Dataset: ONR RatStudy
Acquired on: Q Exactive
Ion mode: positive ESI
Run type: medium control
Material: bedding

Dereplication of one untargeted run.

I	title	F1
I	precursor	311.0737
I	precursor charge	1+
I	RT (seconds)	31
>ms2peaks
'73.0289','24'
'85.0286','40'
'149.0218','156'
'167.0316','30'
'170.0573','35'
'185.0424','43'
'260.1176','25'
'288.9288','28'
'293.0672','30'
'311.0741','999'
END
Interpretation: Ion C12H16NaO8+, likely [M+Na]+ of C12H16O8; structure open. Class: Organooxygen compounds.
Peak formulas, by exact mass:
- 73.0289 = C3H5O2+
- 85.0286 = C4H5O2+
- 149.0218 = C6H6NaO3+ (C6H10O5 lost)
- 167.0316 = C6H8NaO4+ (C6H8O4 lost)
- 170.0573 = C8H10O4+•
- 185.0424 = C6H10NaO5+ (C6H6O3 lost)
- 311.0741 = C12H16NaO8+ precursor

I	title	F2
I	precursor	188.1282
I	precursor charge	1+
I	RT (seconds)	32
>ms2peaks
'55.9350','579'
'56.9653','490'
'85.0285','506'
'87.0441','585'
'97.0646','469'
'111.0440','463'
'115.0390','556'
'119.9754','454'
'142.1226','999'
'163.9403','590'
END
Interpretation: Composition C9H18NO3+; not identified further.
Peak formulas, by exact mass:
- 85.0285 = C4H5O2+ (C5H13NO lost)
- 87.0441 = C4H7O2+ (C5H11NO lost)
- 97.0646 = C6H9O+ (C3H9NO2 lost)
- 111.0440 = C6H7O2+ (C3H11NO lost)
- 115.0390 = C5H7O3+ (C4H11N lost)
- 142.1226 = C8H16NO+ (CH2O2 lost)

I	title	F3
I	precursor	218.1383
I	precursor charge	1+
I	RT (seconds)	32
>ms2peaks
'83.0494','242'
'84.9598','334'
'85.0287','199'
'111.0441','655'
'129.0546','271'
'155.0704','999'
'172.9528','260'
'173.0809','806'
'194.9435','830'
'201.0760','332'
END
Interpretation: Ion C10H20NO4+, likely [M+NH4]+ of C10H16O4; structure open.
Peak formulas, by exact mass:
- 83.0494 = C5H7O+ (C5H13NO3 lost)
- 85.0287 = C4H5O2+ (C6H15NO2 lost)
- 111.0441 = C6H7O2+ (C4H13NO2 lost)
- 129.0546 = C6H9O3+ (C4H11NO lost)
- 155.0704 = C8H11O3+ (C2H9NO lost)
- 173.0809 = C8H13O4+ (C2H7N lost)

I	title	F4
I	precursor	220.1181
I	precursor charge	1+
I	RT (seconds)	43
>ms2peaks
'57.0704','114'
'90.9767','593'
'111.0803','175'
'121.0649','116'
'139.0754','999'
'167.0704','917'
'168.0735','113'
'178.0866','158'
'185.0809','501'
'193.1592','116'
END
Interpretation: Ion C9H18NO5+, likely [M+NH4]+ of C9H14O5; structure open.
Peak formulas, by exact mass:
- 57.0704 = C4H9+ (C5H9NO5 lost)
- 111.0803 = C7H11O+ (C2H7NO4 lost)
- 121.0649 = C8H9O+ (CH9NO4 lost)
- 139.0754 = C8H11O2+ (CH7NO3 lost)
- 167.0704 = C9H11O3+ (2 H2O + NH3 lost)
- 185.0809 = C9H13O4+ (H2O + NH3 lost)

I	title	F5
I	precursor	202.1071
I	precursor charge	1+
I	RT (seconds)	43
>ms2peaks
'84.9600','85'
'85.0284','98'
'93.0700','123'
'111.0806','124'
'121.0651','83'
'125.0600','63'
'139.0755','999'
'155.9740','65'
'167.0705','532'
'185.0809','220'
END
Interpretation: Composition C9H16NO4+; not identified further.
Peak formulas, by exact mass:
- 85.0284 = C4H5O2+ (C5H11NO2 lost)
- 93.0700 = C7H9+ (C2H7NO4 lost)
- 111.0806 = C7H11O+ (C2H5NO3 lost)
- 121.0651 = C8H9O+ (CH7NO3 lost)
- 125.0600 = C7H9O2+ (C2H7NO2 lost)
- 139.0755 = C8H11O2+ (CH5NO2 lost)
- 167.0705 = C9H11O3+ (H2O + NH3 lost)
- 185.0809 = C9H13O4+ (NH3 lost)

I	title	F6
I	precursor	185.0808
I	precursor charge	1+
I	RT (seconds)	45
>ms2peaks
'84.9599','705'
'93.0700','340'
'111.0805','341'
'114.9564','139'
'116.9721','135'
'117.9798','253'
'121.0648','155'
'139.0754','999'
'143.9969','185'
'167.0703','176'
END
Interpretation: Composition C9H13O4+; not identified further. Another ion of the same compound would help confirm this.
Peak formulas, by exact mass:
- 93.0700 = C7H9+ (C2H4O4 lost)
- 111.0805 = C7H11O+ (C2H2O3 lost)
- 121.0648 = C8H9O+ (CH2O2 + H2O lost)
- 139.0754 = C8H11O2+ (CH2O2 lost)
- 167.0703 = C9H11O3+ (H2O lost)

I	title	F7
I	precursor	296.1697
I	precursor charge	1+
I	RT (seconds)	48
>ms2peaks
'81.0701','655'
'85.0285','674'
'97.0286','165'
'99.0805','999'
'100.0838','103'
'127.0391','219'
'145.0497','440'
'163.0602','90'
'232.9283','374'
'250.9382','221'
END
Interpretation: Ion C12H26NO7+, likely [M+NH4]+ of C12H22O7; structure open. Class: Organooxygen compounds.
Chance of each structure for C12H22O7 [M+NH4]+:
- OCC1OC(OC2CCC(O)CC2)C(O)C(O)C1O (0.06)
- OCC1OC(OC2CCCCC2O)C(O)C(O)C1O (in silico) (0.04)
- none of these (0.90)
Peak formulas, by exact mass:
- 81.0701 = C6H9+
- 85.0285 = C4H5O2+
- 97.0286 = C5H5O2+ (C7H21NO5 lost)
- 99.0805 = C6H11O+ (C6H15NO6 lost)
- 127.0391 = C6H7O3+ (C6H19NO4 lost)
- 145.0497 = C6H9O4+ (C6H17NO3 lost)
- 163.0602 = C6H11O5+ (C6H15NO2 lost)

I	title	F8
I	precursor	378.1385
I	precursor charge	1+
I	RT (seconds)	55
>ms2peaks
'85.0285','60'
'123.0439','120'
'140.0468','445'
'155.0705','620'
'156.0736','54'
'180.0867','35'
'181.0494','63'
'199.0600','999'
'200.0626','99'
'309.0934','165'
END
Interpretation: Glucosyringic acid, COc1cc(C(=O)O)cc(OC)c1OC1OC(CO)C(O)C(O)C1O or a close isomer (C15H20O10, [M+NH4]+). Class: Tannins.
Chance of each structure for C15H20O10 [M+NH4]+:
- Glucosyringic acid, COc1cc(C(=O)O)cc(OC)c1OC1OC(CO)C(O)C(O)C1O (0.40)
- Benzoic acid + 1O, 2MeO, O-Hex, COc1cc(C(=O)OC2OC(CO)C(O)C(O)C2O)cc(OC)c1O (0.12)
- none of these (0.48)
Peak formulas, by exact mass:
- 85.0285 = C4H5O2+
- 123.0439 = C7H7O2+
- 140.0468 = C7H8O3+•
- 155.0705 = C8H11O3+
- 181.0494 = C9H9O4+ (C6H15NO6 lost)
- 199.0600 = C9H11O5+ (C6H13NO5 lost)

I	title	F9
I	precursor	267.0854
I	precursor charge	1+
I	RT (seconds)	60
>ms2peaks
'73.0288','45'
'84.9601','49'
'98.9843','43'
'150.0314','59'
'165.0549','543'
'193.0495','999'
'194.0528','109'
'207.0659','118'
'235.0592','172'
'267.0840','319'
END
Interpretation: Ion C13H15O6+, likely [M+H]+ of C13H14O6; structure open.
Chance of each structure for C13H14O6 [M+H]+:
- COC(=O)CC1OC(=O)c2c(OC)cc(OC)cc21 (0.08)
- COC(=O)CC1OC(=O)c2c1ccc(OC)c2OC (in silico) (0.06)
- none of these (0.86)
Peak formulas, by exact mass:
- 73.0288 = C3H5O2+ (C10H10O4 lost)
- 165.0549 = C9H9O3+ (C4H6O3 lost)
- 193.0495 = C10H9O4+ (C3H6O2 lost)
- 207.0659 = C11H11O4+ (C2H4O2 lost)
- 235.0592 = C12H11O5+ (CH4O lost)
- 267.0840 = C13H15O6+ precursor

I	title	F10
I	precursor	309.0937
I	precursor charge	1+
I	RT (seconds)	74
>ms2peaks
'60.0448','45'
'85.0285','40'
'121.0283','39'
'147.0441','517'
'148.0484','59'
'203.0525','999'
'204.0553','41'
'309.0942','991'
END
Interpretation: Ion C13H18NaO7+, likely [M+Na]+ of C13H18O7; structure open.
Peak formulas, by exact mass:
- 85.0285 = C4H5O2+
- 147.0441 = C9H7O2+ (C4H11NaO5 lost)
- 203.0525 = C6H12NaO6+ (C7H6O lost)
- 309.0942 = C13H18NaO7+ precursor

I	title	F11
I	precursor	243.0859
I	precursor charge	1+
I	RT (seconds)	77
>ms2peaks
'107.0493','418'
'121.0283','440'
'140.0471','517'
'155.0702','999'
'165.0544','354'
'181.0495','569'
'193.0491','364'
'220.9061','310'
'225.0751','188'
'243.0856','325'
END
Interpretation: Best formula C11H14O6 as [M+H]+; not identified further.
Peak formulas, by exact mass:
- 107.0493 = C7H7O+ (C4H8O5 lost)
- 121.0283 = C7H5O2+ (C4H10O4 lost)
- 140.0471 = C7H8O3+•
- 155.0702 = C8H11O3+ (C3H4O3 lost)
- 165.0544 = C9H9O3+ (C2H6O3 lost)
- 181.0495 = C9H9O4+ (C2H6O2 lost)
- 193.0491 = C10H9O4+ (CH6O2 lost)
- 225.0751 = C11H13O5+ (H2O lost)
- 243.0856 = C11H15O6+ precursor

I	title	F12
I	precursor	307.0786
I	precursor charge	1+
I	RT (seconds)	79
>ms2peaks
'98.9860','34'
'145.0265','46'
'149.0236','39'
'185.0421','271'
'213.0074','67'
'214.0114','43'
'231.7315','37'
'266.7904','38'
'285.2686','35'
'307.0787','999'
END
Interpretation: Ion C13H16NaO7+, likely [M+Na]+ of C13H16O7; structure open.
Chance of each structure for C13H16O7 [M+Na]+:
- Helicin, O=Cc1ccccc1OC1OC(CO)C(O)C(O)C1O (0.19)
- Benzoyl-beta-D-glucoside, O=C(OC1OC(CO)C(O)C(O)C1O)c1ccccc1 (0.07)
- Helicid, O=Cc1ccc(OC2OC(CO)C(O)C(O)C2O)cc1 (0.07)
- none of these (0.67)
Peak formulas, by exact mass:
- 145.0265 = C7H6NaO2+ (C6H10O5 lost)
- 149.0236 = C8H5O3+ (C5H11NaO4 lost)
- 185.0421 = C6H10NaO5+ (C7H6O2 lost)
- 214.0114 = C8H6O7+•
- 307.0787 = C13H16NaO7+ precursor

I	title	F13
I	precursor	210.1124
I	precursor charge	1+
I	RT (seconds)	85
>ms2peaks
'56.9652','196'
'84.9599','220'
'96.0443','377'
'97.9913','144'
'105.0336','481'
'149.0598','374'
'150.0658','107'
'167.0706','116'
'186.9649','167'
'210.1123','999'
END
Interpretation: Composition C11H16NO3+; not identified further.
Peak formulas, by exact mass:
- 96.0443 = C5H6NO+ (C6H10O2 lost)
- 105.0336 = C7H5O+ (C4H11NO2 lost)
- 149.0598 = C9H9O2+ (C2H7NO lost)
- 167.0706 = C9H11O3+ (C2H5N lost)
- 210.1123 = C11H16NO3+ precursor

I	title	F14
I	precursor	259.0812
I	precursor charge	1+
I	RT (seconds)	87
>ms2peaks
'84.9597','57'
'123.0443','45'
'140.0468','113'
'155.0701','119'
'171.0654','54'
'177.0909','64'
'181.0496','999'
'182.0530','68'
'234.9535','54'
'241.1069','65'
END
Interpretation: Ion C11H15O7+, likely [M+H]+ of C11H14O7; structure open. Class: Benzene and substituted derivatives.
Peak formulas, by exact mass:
- 123.0443 = C7H7O2+ (C4H8O5 lost)
- 140.0468 = C7H8O3+•
- 155.0701 = C8H11O3+ (C3H4O4 lost)
- 171.0654 = C8H11O4+ (C3H4O3 lost)
- 181.0496 = C9H9O4+ (C2H6O3 lost)

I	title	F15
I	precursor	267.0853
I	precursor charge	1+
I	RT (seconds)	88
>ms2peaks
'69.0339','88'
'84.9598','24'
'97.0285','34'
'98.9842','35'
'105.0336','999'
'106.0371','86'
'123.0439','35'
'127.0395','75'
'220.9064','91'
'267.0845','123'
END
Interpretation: Composition C13H15O6+; not identified further.
Chance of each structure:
- vacciniin, O=C(OCC1OC(O)C(O)C(O)C1O)c1ccccc1 as [M+H-H2O]+ (0.24)
- O=C(OC1C(CO)OC(O)C(O)C1O)c1ccccc1 as [M+H-H2O]+ (0.04)
- O=C(OC1C(O)C2COC(O2)C1O)c1ccccc1 as [M+H]+ (0.03)
- O=C(OC1C2OCC(O2)C(O)C1O)c1ccccc1 as [M+H]+ (0.03)
- O=C(OC1C2COC(O2)C(O)C1O)c1ccccc1 as [M+H]+ (0.03)
- none of these (0.63)
Peak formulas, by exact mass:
- 69.0339 = C4H5O+ (C9H10O5 lost)
- 105.0336 = C7H5O+ (C6H10O5 lost)
- 127.0395 = C6H7O3+ (C7H8O3 lost)
- 267.0845 = C13H15O6+ precursor

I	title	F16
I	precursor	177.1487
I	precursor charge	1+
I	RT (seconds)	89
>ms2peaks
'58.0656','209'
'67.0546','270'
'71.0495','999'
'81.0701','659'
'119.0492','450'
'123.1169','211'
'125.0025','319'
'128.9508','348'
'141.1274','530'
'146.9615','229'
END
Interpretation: Ion C9H21O3+, likely [M+H]+ of C9H20O3; structure open.
Peak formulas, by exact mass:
- 67.0546 = C5H7+ (C4H14O3 lost)
- 71.0495 = C4H7O+ (C5H14O2 lost)
- 81.0701 = C6H9+ (C3H12O3 lost)
- 123.1169 = C9H15+ (3 H2O lost)
- 141.1274 = C9H17O+ (2 H2O lost)

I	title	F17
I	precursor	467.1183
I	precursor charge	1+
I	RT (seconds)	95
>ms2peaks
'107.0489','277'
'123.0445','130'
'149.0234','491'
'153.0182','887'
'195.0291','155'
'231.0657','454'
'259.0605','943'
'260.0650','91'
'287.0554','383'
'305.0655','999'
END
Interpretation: Level 3: C21H22O12 | [M+H]+ | Taxifolin 7-glucoside or isomer | OCC1OC(Oc2cc(O)c3c(c2)OC(c2ccc(O)c(O)c2)C(O)C3=O)C(O)C(O)C1O.
Peak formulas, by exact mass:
- 123.0445 = C7H7O2+
- 149.0234 = C8H5O3+
- 153.0182 = C7H5O4+
- 195.0291 = C9H7O5+
- 231.0657 = C13H11O4+
- 259.0605 = C14H11O5+
- 287.0554 = C15H11O6+ (C6H12O6 lost)
- 305.0655 = C15H13O7+ (C6H10O5 lost)

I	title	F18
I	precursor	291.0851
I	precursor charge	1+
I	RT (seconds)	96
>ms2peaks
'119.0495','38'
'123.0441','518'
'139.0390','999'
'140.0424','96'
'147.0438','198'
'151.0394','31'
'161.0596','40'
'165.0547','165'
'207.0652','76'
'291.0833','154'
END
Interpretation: Neutral formula C15H14O6 ([M+H]+); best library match epicatechin, SMILES Oc1cc(O)c2c(c1)OC(c1ccc(O)c(O)c1)C(O)C2. The spectrum does not separate it from 3`,4,4`,5,7-Pentahydroxyflavan (Oc1cc(O)c2c(c1)OC(c1ccc(O)c(O)c1)CC2O).
Peak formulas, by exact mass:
- 119.0495 = C8H7O+ (C7H8O5 lost)
- 123.0441 = C7H7O2+ (C8H8O4 lost)
- 139.0390 = C7H7O3+ (C8H8O3 lost)
- 147.0438 = C9H7O2+ (C6H8O4 lost)
- 151.0394 = C8H7O3+ (C7H8O3 lost)
- 161.0596 = C10H9O2+ (C5H6O4 lost)
- 165.0547 = C9H9O3+ (C6H6O3 lost)
- 207.0652 = C11H11O4+ (C4H4O2 lost)
- 291.0833 = C15H15O6+ precursor

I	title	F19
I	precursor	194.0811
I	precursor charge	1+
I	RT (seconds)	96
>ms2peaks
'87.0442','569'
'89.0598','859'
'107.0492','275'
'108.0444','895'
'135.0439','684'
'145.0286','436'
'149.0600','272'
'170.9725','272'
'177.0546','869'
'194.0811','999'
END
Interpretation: Composition C10H12NO3+; not identified further.
Peak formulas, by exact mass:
- 87.0442 = C4H7O2+ (C6H5NO lost)
- 89.0598 = C4H9O2+ (C6H3NO lost)
- 107.0492 = C7H7O+ (C3H5NO2 lost)
- 108.0444 = C6H6NO+ (C4H6O2 lost)
- 135.0439 = C8H7O2+ (C2H5NO lost)
- 145.0286 = C9H5O2+ (CH7NO lost)
- 149.0600 = C9H9O2+ (CH3NO lost)
- 177.0546 = C10H9O3+ (NH3 lost)
- 194.0811 = C10H12NO3+ precursor

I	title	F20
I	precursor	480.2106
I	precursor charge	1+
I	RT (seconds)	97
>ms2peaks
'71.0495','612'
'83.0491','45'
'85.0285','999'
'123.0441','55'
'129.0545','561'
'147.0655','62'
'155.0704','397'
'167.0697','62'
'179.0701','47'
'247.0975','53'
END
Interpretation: Ion C20H34NO12+, likely [M+NH4]+ of C20H30O12; structure open.
Chance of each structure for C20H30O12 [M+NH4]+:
- COc1ccc(OC2OC(COC3OC(C)C(O)C(O)C3O)C(O)C(O)C2O)cc1OC (0.11)
- COc1ccc(OC2OC(CO)C(O)C(O)C2OC2OC(C)C(O)C(O)C2O)cc1OC (in silico) (0.07)
- COc1ccc(OC2OC(COC3OC(C)C(O)C(O)C3O)C(O)C(O)C2O)c(OC)c1 (in silico) (0.03)
- none of these (0.79)
Peak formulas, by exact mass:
- 71.0495 = C4H7O+
- 83.0491 = C5H7O+
- 85.0285 = C4H5O2+
- 123.0441 = C7H7O2+
- 129.0545 = C6H9O3+
- 147.0655 = C6H11O4+
- 155.0704 = C8H11O3+
- 167.0697 = C9H11O3+
- 179.0701 = C10H11O3+
- 247.0975 = C14H15O4+

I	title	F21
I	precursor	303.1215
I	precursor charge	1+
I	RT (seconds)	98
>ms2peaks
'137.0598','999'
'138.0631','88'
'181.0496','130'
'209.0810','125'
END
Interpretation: Ion C17H19O5+, likely [M+H]+ of C17H18O5; structure open.
Peak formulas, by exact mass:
- 137.0598 = C8H9O2+ (C9H10O3 lost)
- 181.0496 = C9H9O4+ (C8H10O lost)
- 209.0810 = C11H13O4+ (C6H6O lost)

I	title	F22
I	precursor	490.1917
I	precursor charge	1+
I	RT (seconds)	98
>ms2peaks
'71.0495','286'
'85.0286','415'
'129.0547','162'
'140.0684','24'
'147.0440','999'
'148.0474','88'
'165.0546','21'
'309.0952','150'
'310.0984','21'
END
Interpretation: Ion C21H32NO12+, likely [M+NH4]+ of C21H28O12; structure open. Class: Cinnamic acids and derivatives.
Peak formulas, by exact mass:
- 71.0495 = C4H7O+
- 85.0286 = C4H5O2+
- 129.0547 = C6H9O3+
- 147.0440 = C9H7O2+
- 309.0952 = C15H17O7+ (C6H15NO5 lost)

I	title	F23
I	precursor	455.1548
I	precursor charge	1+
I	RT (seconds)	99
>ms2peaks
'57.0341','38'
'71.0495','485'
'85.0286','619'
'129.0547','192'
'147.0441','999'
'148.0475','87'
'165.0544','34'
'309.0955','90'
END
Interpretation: Composition C21H27O11+; not identified further.
Peak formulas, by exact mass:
- 71.0495 = C4H7O+
- 85.0286 = C4H5O2+
- 129.0547 = C6H9O3+
- 147.0441 = C9H7O2+
- 309.0955 = C15H17O7+ (C6H10O4 lost)

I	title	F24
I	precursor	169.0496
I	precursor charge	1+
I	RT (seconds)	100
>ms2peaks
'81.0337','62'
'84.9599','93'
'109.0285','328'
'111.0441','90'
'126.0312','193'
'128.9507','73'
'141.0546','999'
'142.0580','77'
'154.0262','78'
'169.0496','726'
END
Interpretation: Ion C8H9O4+, likely [M+H]+ of C8H8O4; structure open.
Chance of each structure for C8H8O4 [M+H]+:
- 2,6-Dimethoxyquinone, COC1=CC(=O)C=C(OC)C1=O (0.30)
- 2,5-Dimethoxy-1,4-benzoquinone, COC1=CC(=O)C(OC)=CC1=O (0.17)
- 4,5-dimethoxycyclohexa-3,5-diene-1,2-dione, COC1=CC(=O)C(=O)C=C1OC (0.09)
- 3,5-dimethoxycyclohexa-3,5-diene-1,2-dione, COC1=CC(=O)C(=O)C(OC)=C1 (0.05)
- none of these (0.39)
Peak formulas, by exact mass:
- 81.0337 = C5H5O+ (C3H4O3 lost)
- 109.0285 = C6H5O2+ (C2H4O2 lost)
- 111.0441 = C6H7O2+ (C2H2O2 lost)
- 126.0312 = C6H6O3+•
- 141.0546 = C7H9O3+ (CO lost)
- 169.0496 = C8H9O4+ precursor

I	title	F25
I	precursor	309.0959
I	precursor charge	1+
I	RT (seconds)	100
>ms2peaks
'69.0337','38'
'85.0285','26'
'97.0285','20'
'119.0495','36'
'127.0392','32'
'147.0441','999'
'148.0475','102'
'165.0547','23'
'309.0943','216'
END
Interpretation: Composition C15H17O7+; not identified further. Class: Cinnamic acids and derivatives.
Peak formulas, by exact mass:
- 147.0441 = C9H7O2+ (C6H10O5 lost)
- 309.0943 = C15H17O7+ precursor

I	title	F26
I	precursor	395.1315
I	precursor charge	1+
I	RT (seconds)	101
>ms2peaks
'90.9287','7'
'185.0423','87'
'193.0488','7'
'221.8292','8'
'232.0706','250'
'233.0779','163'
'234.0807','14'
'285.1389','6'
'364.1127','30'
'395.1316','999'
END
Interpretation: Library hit: Syringin; C17H24O9; [M+Na]+; COc1cc(C=CCO)cc(OC)c1OC1OC(CO)C(O)C(O)C1O. A positional isomer or stereoisomer could give the same spectrum.
Peak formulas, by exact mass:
- 185.0423 = C6H10NaO5+
- 232.0706 = C11H13NaO4+•
- 233.0779 = C11H14NaO4+ (C6H10O5 lost)
- 364.1127 = C16H21NaO8+•
- 395.1316 = C17H24NaO9+ precursor

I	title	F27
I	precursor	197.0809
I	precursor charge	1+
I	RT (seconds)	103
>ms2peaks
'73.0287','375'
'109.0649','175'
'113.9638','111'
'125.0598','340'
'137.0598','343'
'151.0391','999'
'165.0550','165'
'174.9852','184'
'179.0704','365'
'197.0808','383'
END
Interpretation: Ion C10H13O4+, likely [M+H]+ of C10H12O4; structure open.
Peak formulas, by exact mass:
- 73.0287 = C3H5O2+ (C7H8O2 lost)
- 109.0649 = C7H9O+ (C3H4O3 lost)
- 125.0598 = C7H9O2+ (C3H4O2 lost)
- 137.0598 = C8H9O2+ (C2H4O2 lost)
- 151.0391 = C8H7O3+ (C2H6O lost)
- 165.0550 = C9H9O3+ (CH4O lost)
- 179.0704 = C10H11O3+ (H2O lost)
- 197.0808 = C10H13O4+ precursor

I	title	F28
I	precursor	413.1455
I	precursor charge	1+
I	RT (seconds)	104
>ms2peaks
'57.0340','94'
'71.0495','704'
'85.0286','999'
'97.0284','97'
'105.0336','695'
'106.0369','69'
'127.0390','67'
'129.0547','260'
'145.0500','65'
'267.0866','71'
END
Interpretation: Composition C19H25O10+; not identified further.
Peak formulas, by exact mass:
- 57.0340 = C3H5O+
- 71.0495 = C4H7O+
- 85.0286 = C4H5O2+
- 97.0284 = C5H5O2+
- 105.0336 = C7H5O+
- 127.0390 = C6H7O3+
- 129.0547 = C6H9O3+
- 145.0500 = C6H9O4+
- 267.0866 = C13H15O6+ (C6H10O4 lost)

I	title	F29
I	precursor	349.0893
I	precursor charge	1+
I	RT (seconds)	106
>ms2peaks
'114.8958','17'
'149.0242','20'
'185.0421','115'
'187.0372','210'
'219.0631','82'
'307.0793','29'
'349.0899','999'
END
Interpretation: Ion C15H18NaO8+, likely [M+Na]+ of C15H18O8; structure open.
Chance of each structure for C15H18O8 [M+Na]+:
- O=C(O)C=Cc1ccccc1OC1OC(CO)C(O)C(O)C1O (0.09)
- O=C(O)C=Cc1ccc(OC2OC(CO)C(O)C(O)C2O)cc1 (0.04)
- O=C(C=Cc1ccccc1O)OC1OC(CO)C(O)C(O)C1O (0.04)
- none of these (0.83)
Peak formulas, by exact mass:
- 149.0242 = C8H5O3+
- 185.0421 = C6H10NaO5+ (C9H8O3 lost)
- 187.0372 = C9H8NaO3+ (C6H10O5 lost)
- 219.0631 = C10H12NaO4+ (C5H6O4 lost)
- 307.0793 = C13H16NaO7+ (C2H2O lost)
- 349.0899 = C15H18NaO8+ precursor

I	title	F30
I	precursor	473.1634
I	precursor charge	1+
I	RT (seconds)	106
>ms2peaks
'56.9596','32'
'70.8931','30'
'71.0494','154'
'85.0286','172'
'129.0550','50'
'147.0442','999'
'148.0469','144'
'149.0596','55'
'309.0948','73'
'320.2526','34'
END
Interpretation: Ion C21H29O12+, likely [M+H]+ of C21H28O12; structure open.
Peak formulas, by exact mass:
- 71.0494 = C4H7O+
- 85.0286 = C4H5O2+
- 129.0550 = C6H9O3+
- 147.0442 = C9H7O2+
- 149.0596 = C9H9O2+
